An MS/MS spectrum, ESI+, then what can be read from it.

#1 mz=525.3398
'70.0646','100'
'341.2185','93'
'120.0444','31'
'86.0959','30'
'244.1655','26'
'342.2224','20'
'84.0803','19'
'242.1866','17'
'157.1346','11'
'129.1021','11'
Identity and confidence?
C25H45N6O6+; most likely C25H44N6O6 as [M+H]+. No structure assigned. (p = 0.99). tR 5.7 min.
Assigned peaks: 70.0646 = C4H8N+; 84.0803 = C5H10N+; 86.0959 = C5H12N+; 120.0444 = C7H6NO+; 129.1021 = C6H13N2O+; 242.1866 = C12H24N3O2+; 244.1655 = C11H22N3O3+; 341.2185 = C16H29N4O4+

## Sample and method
Sample origin: Pseudomonas aeruginosa
Acquired on: timsTOF Pro
Medium: LB medium
Strain: isolate F2030
Extract: methanol
Method: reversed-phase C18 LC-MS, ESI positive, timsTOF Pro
Time: grown to OD600 about 2
Material: bacterial cell pellet
Project: Pseudomonas aeruginosa clinical isolates
MassIVE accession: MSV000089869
